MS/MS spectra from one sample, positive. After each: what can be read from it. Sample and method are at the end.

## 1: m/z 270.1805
{"peak_mz": [55.055,70.065,72.081,84.081,95.060,110.071,112.087,154.043,156.077,224.128,224.176,253.154,270.181], "y": [3,9,2,8,10,74,7,5,26,5,39,2,100], "ann": ["C4H7+","C4H8N+","C4H10N+","C5H10N+","C5H7N2+","C5H8N3+","C5H10N3+","","C6H10N3O2+","","C12H22N3O+ (CH2O2 lost)","","precursor"]}
ID: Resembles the [M+H]+ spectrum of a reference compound (CCCCCCCCC(=O)NC(Cc1c[nH]cn1)C(=O)O, m/z 296.1969); the precursor differs by -C2H2. Ion C13H24N3O3+, neutral C13H23N3O3. Probably C2H2 fewer; the site is not known. The scaffold is a hypothesis. It comes off at 0.5 min.

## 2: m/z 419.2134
{"peak_mz": [70.065,72.081,84.081,86.097,102.055,110.072,118.087,129.102,155.081,173.092,201.087,201.123,219.134,378.215], "y": [13,14,13,100,10,7,7,10,6,30,38,8,24,6], "ann": ["C4H8N+","C4H10N+","C5H10N+","C5H12N+","C4H8NO2+","C5H8N3+","","C6H13N2O+","C7H11N2O2+","C7H13N2O3+","C8H13N2O4+","C9H17N2O3+","C9H19N2O4+",""]}
ID: Ion C17H31N4O8+, likely [M+H]+ of C17H30N4O8; structure open. Class: Polypeptides. It comes off at 0.5 min.

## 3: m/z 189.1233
{"peak_mz": [69.070,72.081,75.055,84.081,86.060,86.097,95.060,126.055,126.091,129.102,130.086,132.102,143.118,162.091], "y": [7,16,18,74,39,100,9,7,39,19,19,42,62,8], "ann": ["C5H9+","C4H10N+","C2H7N2O+","C5H10N+","C4H8NO+","C5H12N+","","","C7H12NO+ (CH5NO2 lost)","C6H13N2O+ (C2H4O2 lost)","C6H12NO2+ (C2H5NO lost)","C6H14NO2+ (C2H3NO lost)","C7H15N2O+ (CH2O2 lost)",""]}
ID: [M+H]+ of C8H16N2O3. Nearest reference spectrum Gly-Ile, CCC(C)C(NC(=O)CN)C(=O)O; the fit is partial, so an isomer is as likely. (Carboxylic acids and derivatives). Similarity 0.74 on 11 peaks. It comes off at 0.5 min.

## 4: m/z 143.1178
{"peak_mz": [69.070,75.056,83.013,84.044,84.081,84.960,86.097,98.060,98.097,103.054,120.024,126.091,143.117], "y": [20,15,6,5,6,7,100,8,6,13,5,3,7], "ann": ["C5H9+ (C2H6N2O lost)","C2H7N2O+ (C5H8 lost)","","C4H6NO+ (C3H9N lost)","C5H10N+ (C2H5NO lost)","","C5H12N+ (C2H3NO lost)","C5H8NO+ (C2H7N lost)","C6H12N+ (CH3NO lost)","","","","precursor"]}
ID: Composition C7H15N2O+; not identified further. Class: Carboxylic acids and derivatives. May be an in-source fragment. It comes off at 0.5 min.

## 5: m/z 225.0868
{"peak_mz": [84.081,86.097,108.081,136.076,161.071,180.065,182.081,207.076,207.112,208.061,225.090], "y": [8,5,5,35,26,100,34,26,5,40,12], "ann": ["C5H10N+","","C7H10N+","C8H10NO+ (C2H3NO3 lost)","C9H9N2O+ (CH2O2 + H2O lost)","C9H10NO3+ (CH3NO lost)","C9H12NO3+ (HNCO lost)","C10H11N2O3+ (H2O lost)","","C10H10NO4+ (NH3 lost)",""]}
ID: Ion C10H13N2O4+, likely [M+H]+ of C10H12N2O4; structure open. It comes off at 0.6 min.

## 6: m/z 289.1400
{"peak_mz": [69.034,70.065,72.081,84.081,86.096,106.904,126.091,128.071,129.102,130.086,144.102,184.097,195.046,289.140], "y": [7,17,15,100,16,8,7,9,17,29,39,13,7,49], "ann": ["C4H5O+","C4H8N+","C4H10N+","C5H10N+","C5H12N+","","C7H12NO+","C6H10NO2+","C6H13N2O+","C6H12NO2+","C7H14NO2+","C9H14NO3+","","precursor"]}
ID: Composition C12H21N2O6+; not identified further. Class: Carboxylic acids and derivatives. It comes off at 0.6 min.
Possible structures for C12H20N2O6 [M+H]+ (probability): NCCCCC(NC(=O)CCCC(=O)C(=O)O)C(=O)O (in silico), p=9% | CC(=O)NCCCC(NC(=O)CCCC(=O)O)C(=O)O (in silico), p=3% | not listed, p=88%

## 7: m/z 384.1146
{"peak_mz": [70.065,84.081,110.071,130.086,136.062,162.078,188.057,192.051,206.068,234.062,252.073,253.076,320.196,384.117], "y": [9,16,3,16,10,11,3,3,6,9,100,3,11,18], "ann": ["","","","","C5H6N5+","C7H8N5+","C8H6N5O+","C7H6N5O2+","C8H8N5O2+","","C9H10N5O4+","","","precursor"]}
ID: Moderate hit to S-N6-succinyladenosine, O=C(O)CC(Nc1ncnc2c1ncn2C1OC(CO)C(O)C1O)C(=O)O; C14H17N5O8 as [M+H]+. The formula is firmer than the structure. Compound class: Nucleosides, nucleotides, and analogues > Purine nucleosides. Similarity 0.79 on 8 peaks. It comes off at 0.6 min.

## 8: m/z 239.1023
{"peak_mz": [58.066,84.081,87.044,102.091,133.084,135.055,150.055,178.087,194.081,197.080,203.082,221.092,222.077,239.103], "y": [44,17,9,100,8,9,21,44,84,9,18,54,34,30], "ann": ["C3H8N+","C5H10N+","C4H7O2+","C5H12NO+","","C7H7N2O+","C8H8NO2+ (C3H7NO2 lost)","C10H12NO2+ (CH3NO2 lost)","C10H12NO3+ (CH3NO lost)","C10H13O4+ (CH2N2 lost)","C11H11N2O2+ (2 H2O lost)","C11H13N2O3+ (H2O lost)","C11H12NO4+ (NH3 lost)","precursor"]}
ID: Composition C11H15N2O4+; not identified further. It comes off at 0.6 min.
Possible structures for C11H14N2O4 [M+H]+ (probability): Nc1ccc(O)c(C(=O)NCCCC(=O)O)c1 (in silico), p=15% | not listed, p=85%

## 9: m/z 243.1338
{"peak_mz": [70.065,83.060,84.044,84.081,86.096,98.096,129.066,132.102,138.092,141.066,197.128,225.123,225.160,243.133], "y": [4,8,54,11,100,16,5,48,7,3,44,3,3,15], "ann": ["C4H8N+","","C4H6NO+","C5H10N+","C5H12N+","","C5H9N2O2+","C6H14NO2+","C8H12NO+","","C10H17N2O2+ (CH2O2 lost)","C11H17N2O3+ (H2O lost)","","precursor"]}
ID: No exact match. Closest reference: Pyroglutamylvaline, CC(C)C(NC(=O)C1CCC(=O)N1)C(=O)O ([M+H]+ 229.1183), shifted by +14.0157 (+CH2). So [M+H]+ of C11H18N2O4. Probably one more CH2 (methylated form or homolog); the site is not known. Treat the relationship as a lead only. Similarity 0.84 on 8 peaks. It comes off at 0.6 min.

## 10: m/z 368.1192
{"peak_mz": [84.081,99.044,110.071,117.054,136.062,162.078,188.057,206.067,234.062,252.073], "y": [7,7,11,9,7,10,3,7,9,100], "ann": ["C5H10N+","C5H7O2+","C5H8N3+","C5H9O3+","C5H6N5+","C7H8N5+","","C8H8N5O2+","","C9H10N5O4+"]}
ID: Ion C14H18N5O7+, likely [M+H]+ of C14H17N5O7; structure open. Class: Purine nucleosides. It comes off at 0.7 min.
Possible structures for C14H17N5O7 [M+H]+ (probability): O=C(O)CC(Nc1ncnc2c1ncn2C1CC(O)C(CO)O1)C(=O)O (in silico), p=21% | not listed, p=79%

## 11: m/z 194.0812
{"peak_mz": [58.066,80.050,82.087,87.044,87.049,107.049,108.045,135.044,148.075,148.112,166.086,176.071,194.081], "y": [27,4,3,31,4,4,26,100,5,4,5,4,42], "ann": ["C3H8N+","C5H6N+","","C4H7O2+","","","C6H6NO+ (C4H6O2 lost)","C8H7O2+ (C2H5NO lost)","C9H10NO+ (CH2O2 lost)","","C9H12NO2+ (CO lost)","","precursor"]}
ID: Composition C10H12NO3+; not identified further. It comes off at 0.7 min.

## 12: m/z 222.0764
{"peak_mz": [74.107,87.044,108.045,135.055,136.039,148.076,160.076,175.087,176.071,176.107,194.081,203.082,204.065,222.075], "y": [3,63,45,5,7,5,7,6,14,26,100,13,13,39], "ann": ["","C4H7O2+","C6H6NO+","","C7H6NO2+ (C4H6O2 lost)","C9H10NO+ (C2H2O3 lost)","C10H10NO+ (CH2O3 lost)","","C10H10NO2+ (CH2O2 lost)","","C10H12NO3+ (CO lost)","","C11H10NO3+ (H2O lost)","precursor"]}
ID: Composition C11H12NO4+; not identified further. It comes off at 0.7 min.

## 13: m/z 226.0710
{"peak_mz": [55.055,70.065,84.081,101.060,126.055,136.076,140.071,152.070,162.055,180.066,182.081,208.061,209.128,226.072], "y": [7,43,6,7,31,25,5,25,4,100,41,16,8,66], "ann": ["C4H7+","C4H8N+","","C5H9O2+","C6H8NO2+","C8H10NO+ (C2H2O4 lost)","C7H10NO2+ (C3H2O3 lost)","C8H10NO2+ (C2H2O3 lost)","C9H8NO2+ (CH2O2 + H2O lost)","C9H10NO3+ (CH2O2 lost)","C9H12NO3+ (CO2 lost)","C10H10NO4+ (H2O lost)","","precursor"]}
ID: Ion C10H12NO5+, likely [M+H]+ of C10H11NO5; structure open. It comes off at 0.7 min.

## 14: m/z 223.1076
{"peak_mz": [84.081,104.089,120.081,143.099,166.086,177.103,223.109], "y": [6,5,100,5,32,9,10], "ann": ["C5H10N+","","C8H10N+","","C9H12NO2+ (C2H3NO lost)","C10H13N2O+ (CH2O2 lost)","precursor"]}
ID: Glycyl-phenylalanine, NCC(=O)NC(Cc1ccccc1)C(=O)O or a close isomer (C11H14N2O3, [M+H]+). Class: Carboxylic acids and derivatives. It comes off at 0.8 min.
Possible structures for C11H14N2O3 [M+H]+ (probability): Glycyl-phenylalanine, NCC(=O)NC(Cc1ccccc1)C(=O)O, p=93% | not listed, p=7%

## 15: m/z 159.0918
{"peak_mz": [55.935,60.045,113.964,115.055,117.057,128.951,130.065,132.081,133.085,142.065,159.092], "y": [2,3,2,2,6,2,13,63,2,9,100], "ann": ["","","","","","","C9H8N+ (CH3N lost)","C9H10N+ (HCN lost)","","C10H8N+ (NH3 lost)","precursor"]}
ID: Ion C10H11N2+, likely [M+H]+ of C10H10N2; structure open. It comes off at 0.9 min.
Possible structures for C10H10N2 [M+H]+ (probability): 1,2,3,4-tetrahydropyrrolo[2,3-b]indole, c1ccc2c3c([nH]c2c1)NCC3, p=15% | not listed, p=85%

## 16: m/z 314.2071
{"peak_mz": [84.081,87.948,97.928,110.072,156.077,184.974,268.202,297.286,314.208], "y": [8,6,6,57,12,7,17,8,100], "ann": ["C5H10N+","","","C5H8N3+","C6H10N3O2+","","C14H26N3O2+ (CH2O2 lost)","","precursor"]}
ID: Composition C15H28N3O4+; not identified further. It comes off at 1.0 min.
Possible structures for C15H27N3O4 [M+H]+ (probability): CCCCCC(O)C(CCO)n1cnc(CC(N)C(=O)O)c1 (in silico), p=15% | not listed, p=85%

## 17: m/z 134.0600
{"peak_mz": [51.910,72.937,74.938,79.054,92.900,105.070,106.065,107.049,134.060], "y": [1,2,2,8,4,3,19,3,100], "ann": ["","","","C6H7+ (C2HNO lost)","","","C7H8N+ (CO lost)","C7H7O+ (HCN lost)","precursor"]}
ID: Composition C8H8NO+; not identified further. May be an in-source fragment. It comes off at 1.2 min.

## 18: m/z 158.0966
{"peak_mz": [86.096,97.008,106.992,114.091,125.003,130.065,143.073,158.097], "y": [3,4,5,2,11,3,28,100], "ann": ["","","","","","C9H8N+ (C2H4 lost)","C10H9N+•","precursor"]}
ID: Composition C11H12N+; not identified further. It comes off at 1.9 min.

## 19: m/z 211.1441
{"peak_mz": [99.092,114.948,127.086,165.138,193.134,211.144], "y": [6,6,14,10,93,100], "ann": ["C5H11N2+","","C6H11N2O+ (C5H8O lost)","C10H17N2+ (CH2O2 lost)","C11H17N2O+ (H2O lost)","precursor"]}
ID: Ion C11H19N2O2+, likely [M+H]+ of C11H18N2O2; structure open. It comes off at 2.0 min.

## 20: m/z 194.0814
{"peak_mz": [58.066,76.039,91.054,107.049,135.044,150.128], "y": [28,4,12,3,100,12], "ann": ["C3H8N+","","C7H7+","","C8H7O2+ (C2H5NO lost)",""]}
ID: Composition C10H12NO3+; not identified further. It comes off at 2.1 min.
Possible structures for C10H11NO3 [M+H]+ (probability): Phenylacetylglycine, O=C(O)CNC(=O)Cc1ccccc1, p=17% | not listed, p=83%

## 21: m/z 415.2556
{"peak_mz": [70.066,72.081,84.081,86.097,143.118,169.134,171.113,197.128,199.109,217.154,298.175,352.061,409.664,415.253], "y": [100,82,9,61,10,44,41,16,10,18,14,8,8,9], "ann": ["C4H8N+","C4H10N+","C5H10N+","C5H12N+","C7H15N2O+","C9H17N2O+","C8H15N2O2+","C10H17N2O2+","C9H15N2O3+","C10H21N2O3+","C14H24N3O4+","","","precursor"]}
ID: Ion C19H35N4O6+, likely [M+H]+ of C19H34N4O6; structure open. Class: Polypeptides. It comes off at 2.1 min.
Possible structures for C19H34N4O6 [M+H]+ (probability): CC(C)C(NC(=O)C(NC(=O)C1CCCN1C(=O)C(N)C(C)O)C(C)C)C(=O)O (in silico), p=21% | not listed, p=79%

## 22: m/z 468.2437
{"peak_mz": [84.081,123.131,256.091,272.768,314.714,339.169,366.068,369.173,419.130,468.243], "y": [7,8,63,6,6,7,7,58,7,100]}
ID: No confident match or formula. It comes off at 2.1 min.

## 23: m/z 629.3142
{"peak_mz": [70.065,72.081,89.035,97.121,129.102,169.134,197.128,217.082,242.831,245.077,296.195,342.131,385.244], "y": [100,26,5,5,8,92,71,8,8,24,11,13,26], "ann": ["C4H8N+","C4H10N+","C2H5N2O2+","","C6H13N2O+","C9H17N2O+","C10H17N2O2+","C8H13N2O5+","","C9H13N2O6+","","",""]}
ID: Ion C27H45N6O11+, likely [M+H]+ of C27H44N6O11; structure open. Class: Polypeptides. It comes off at 2.2 min.
Possible structures for C27H44N6O11 [M+H]+ (probability): CC(NC(=O)C(NC(=O)C(NC(=O)C1CCCN1C(=O)C(CCC(=O)O)NC(=O)C(N)CC(=O)O)C(C)C)C(C)C)C(=O)O (in silico), p=13% | not listed, p=87%

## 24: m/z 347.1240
{"peak_mz": [84.081,86.097,193.076,195.091,211.086,222.079,239.082,283.107,293.092,301.117,311.101,329.113,330.117,347.123], "y": [16,13,7,7,33,7,31,16,28,32,49,93,8,100], "ann": ["C5H10N+","C5H12N+","C13H9N2+","C13H11N2+","C13H11N2O+","","C14H11N2O2+","C16H15N2O3+ (CH2O2 + H2O lost)","C17H13N2O3+ (3 H2O lost)","","C17H15N2O4+ (2 H2O lost)","C17H17N2O5+ (H2O lost)","","precursor"]}
ID: Ion C17H19N2O6+, likely [M+H]+ of C17H18N2O6; structure open. Class: Harmala alkaloids. It comes off at 2.2 min.
Possible structures for C17H18N2O6 [M+H]+ (probability): O=C(O)c1cc2c([nH]c3ccccc32)c(C(O)CC(O)C(O)CO)n1 (in silico), p=13% | O=C(O)C(O)CC(O)C(O)C(O)c1nccc2c1[nH]c1ccccc12 (in silico), p=4% | not listed, p=83%

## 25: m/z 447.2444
{"peak_mz": [60.045,70.065,72.081,86.097,173.128,201.124,247.129,314.208], "y": [3,5,5,100,42,19,26,3], "ann": ["","C4H8N+","C4H10N+","C5H12N+","C8H17N2O2+","C9H17N2O3+","C10H19N2O5+",""]}
ID: Ion C19H35N4O8+, likely [M+H]+ of C19H34N4O8; structure open. It comes off at 2.3 min.

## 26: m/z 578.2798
{"peak_mz": [138.052,223.069,235.105,237.121,239.100,267.095,294.142,334.173,338.169,384.175,437.201,481.226,534.253,578.280], "y": [21,8,17,15,14,17,19,17,28,8,11,24,9,100], "ann": ["C5H9NNaO2+","C8H12N2NaO4+","","C10H18N2NaO3+","C9H16N2NaO4+","C10H16N2NaO5+","","","","","","C20H34N4NaO8+ (C5H7NO lost)","C23H37N5NaO8+ (C2H4O lost)","precursor"]}
ID: Ion C25H41N5NaO9+, likely [M+Na]+ of C25H41N5O9; structure open. It comes off at 2.3 min.

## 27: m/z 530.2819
{"peak_mz": [70.065,72.081,86.097,115.086,120.994,138.831,141.068,169.134,197.128,293.916,296.122,314.207,525.260], "y": [100,4,4,3,3,3,3,80,42,4,13,43,4], "ann": ["C4H8N+","","C5H12N+","","","","","C9H17N2O+","C10H17N2O2+","","","C15H28N3O4+",""]}
ID: Ion C23H40N5O9+, likely [M+H]+ of C23H39N5O9; structure open. Class: Polypeptides. It comes off at 2.3 min.

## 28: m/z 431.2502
{"peak_mz": [86.096,130.050,148.061,170.045,187.071,199.180,205.082,227.176], "y": [100,5,8,6,3,49,16,18], "ann": ["C5H12N+","C5H8NO3+","C5H10NO4+","C7H8NO4+","","C11H23N2O+","C7H13N2O5+","C12H23N2O2+"]}
ID: Ion C19H35N4O7+, likely [M+H]+ of C19H34N4O7; structure open. Class: Polypeptides. It comes off at 2.3 min.

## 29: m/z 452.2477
{"peak_mz": [70.065,72.081,84.081,86.097,91.910,120.081,151.039,180.920,211.105,236.137,282.142,335.205,381.212,452.247], "y": [7,4,8,7,4,6,7,4,4,4,35,23,29,100], "ann": ["C4H8N+","C4H10N+","C5H10N+","C5H12N+","","C8H10N+","C8H7O3+","","C8H16N2NaO3+","C10H19N3NaO2+","C11H21N3NaO4+","C15H28N4NaO3+","","precursor"]}
ID: Ion C19H35N5NaO6+, likely [M+Na]+ of C19H35N5O6; structure open. It comes off at 2.3 min.

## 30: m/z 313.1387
{"peak_mz": [84.081,86.097,91.911,164.107,208.096,210.113,235.107,236.092,237.096,250.107,253.118,260.091,277.119,278.102], "y": [5,7,5,17,28,20,9,86,5,20,22,30,6,100], "ann": ["C5H10N+","C5H12N+","","C10H14NO+","C11H14NO3+","C11H16NO3+","C12H15N2O3+ (C2H6O3 lost)","C12H14NO4+ (C2H7NO2 lost)","","C13H16NO4+ (CH5NO2 lost)","C12H17N2O4+ (C2H4O2 lost)","C14H14NO4+ (2 H2O + NH3 lost)","C14H17N2O4+ (2 H2O lost)","C14H16NO5+ (H2O + NH3 lost)"]}
ID: Composition C14H21N2O6+; not identified further. Class: Carboxylic acids and derivatives. It comes off at 2.3 min.

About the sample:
Sample origin: Mus musculus
MS platform: Q Exactive
Preparation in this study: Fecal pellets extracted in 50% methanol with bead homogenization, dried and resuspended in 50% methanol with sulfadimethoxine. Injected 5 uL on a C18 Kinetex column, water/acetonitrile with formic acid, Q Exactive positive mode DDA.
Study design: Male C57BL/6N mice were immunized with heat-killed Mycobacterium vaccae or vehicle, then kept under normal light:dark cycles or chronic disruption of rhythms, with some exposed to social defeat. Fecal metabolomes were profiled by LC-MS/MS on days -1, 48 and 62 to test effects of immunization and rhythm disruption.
Strain: C57BL/6N
Treatment: vehicle (borate-buffered saline)
Method: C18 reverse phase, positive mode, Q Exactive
Social defeat: SHC
Time: day 48
Setting: normal light:dark cycle
Material: feces
Latitude and longitude as deposited: 40.10 N, 107.25 W
Dataset: ONR Primary - Stool
Keywords: GNPS, stool, sleep, metabolomics
